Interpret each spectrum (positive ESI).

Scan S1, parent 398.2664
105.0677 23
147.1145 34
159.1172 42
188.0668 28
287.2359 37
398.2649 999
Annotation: The ion is C23H37NNaO3+. Eluted at 536 s.
Fragment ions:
- m/z 159.1172 C12H15+
- m/z 188.0668 C9H11NNaO2+
- m/z 287.2359 C20H31O+ (C3H6NNaO2 lost)
- m/z 398.2649 C23H37NNaO3+ (precursor)
Chance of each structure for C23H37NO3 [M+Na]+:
- 0.20 COC(=O)CCC12C3C(C(C)C)CCC1(C)C1CCC4(CCCC42)N3C1O
- 0.05 COC(=O)CCC12C3C(C(C)C)CCC1(C)C1CC(O)C4(CCCC42)N3C1
- 0.04 COC(=O)C(C)C1CCC2C3CCC4N(C)C(=O)CCC4(C)C3CCC12C
- 0.71 other

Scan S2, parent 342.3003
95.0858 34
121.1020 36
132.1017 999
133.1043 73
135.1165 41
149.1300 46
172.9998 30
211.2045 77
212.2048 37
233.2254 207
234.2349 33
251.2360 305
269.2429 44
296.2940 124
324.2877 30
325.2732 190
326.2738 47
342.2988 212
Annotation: Likely formula C20H39NO3 ([M+H]+, ion C20H40NO3+). Likely class: Carboxylic acids and derivatives. Eluted at 535 s.
Fragment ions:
- m/z 132.1017 C6H14NO2+
- m/z 135.1165 C10H15+
- m/z 211.2045 C14H27O+ (C6H13NO2 lost)
- m/z 233.2254 C17H29+ (C3H11NO3 lost)
- m/z 251.2360 C17H31O+ (C3H9NO2 lost)
- m/z 296.2940 C19H38NO+ (CH2O2 lost)
- m/z 325.2732 C20H37O3+ (NH3 lost)
- m/z 342.2988 C20H40NO3+ (precursor)
Chance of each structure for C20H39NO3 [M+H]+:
- 0.09 Leu-C14:0, CCCCCCCCCCCCCC(=O)NC(CC(C)C)C(=O)O
- 0.04 3-methyl-2-(tetradecanoylamino)pentanoic acid, CCCCCCCCCCCCCC(=O)NC(C(=O)O)C(C)CC
- 0.87 other

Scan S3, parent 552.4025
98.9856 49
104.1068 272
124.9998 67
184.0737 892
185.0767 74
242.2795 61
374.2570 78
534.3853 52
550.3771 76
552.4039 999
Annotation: Lipid: LPC 20:0 (C28H58NO7P, [M+H]+). Eluted at 541 s.
Fragment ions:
- m/z 104.1068 C5H14NO+
- m/z 124.9998 C2H6O4P+
- m/z 184.0737 C5H15NO4P+
- m/z 552.4039 C28H59NO7P+ (precursor)

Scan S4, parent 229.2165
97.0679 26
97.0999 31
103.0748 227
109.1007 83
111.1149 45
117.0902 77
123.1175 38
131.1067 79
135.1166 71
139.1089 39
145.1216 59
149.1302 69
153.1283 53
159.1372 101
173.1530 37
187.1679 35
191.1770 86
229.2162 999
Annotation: Likely formula C14H28O2 ([M+H]+, ion C14H29O2+). Likely class: Fatty Acyls. Eluted at 535 s.
Fragment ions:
- m/z 103.0748 C5H11O2+ (C9H18 lost)
- m/z 109.1007 C8H13+ (C6H16O2 lost)
- m/z 117.0902 C6H13O2+ (C8H16 lost)
- m/z 123.1175 C9H15+ (C5H14O2 lost)
- m/z 131.1067 C7H15O2+ (C7H14 lost)
- m/z 145.1216 C8H17O2+ (C6H12 lost)
- m/z 159.1372 C9H19O2+ (C5H10 lost)
- m/z 173.1530 C10H21O2+ (C4H8 lost)
- m/z 187.1679 C11H23O2+ (C3H6 lost)
- m/z 229.2162 C14H29O2+ (precursor)

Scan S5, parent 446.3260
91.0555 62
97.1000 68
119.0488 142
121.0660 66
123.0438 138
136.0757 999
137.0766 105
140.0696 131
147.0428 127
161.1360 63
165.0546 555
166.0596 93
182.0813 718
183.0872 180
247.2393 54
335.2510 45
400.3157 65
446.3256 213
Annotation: The ion is C27H44NO4+. Likely class: Carboxylic acids and derivatives. Eluted at 537 s.
Fragment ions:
- m/z 97.1000 C7H13+
- m/z 119.0488 C8H7O+
- m/z 123.0438 C7H7O2+
- m/z 136.0757 C8H10NO+
- m/z 140.0696 C7H10NO2+
- m/z 147.0428 C9H7O2+
- m/z 165.0546 C9H9O3+
- m/z 182.0813 C9H12NO3+
- m/z 446.3256 C27H44NO4+ (precursor)

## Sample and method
Organism or sample type: Homo sapiens
Mass spectrometer: maXis
Study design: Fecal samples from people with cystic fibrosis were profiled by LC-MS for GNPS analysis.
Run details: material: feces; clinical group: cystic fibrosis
Project: CF Fecal study
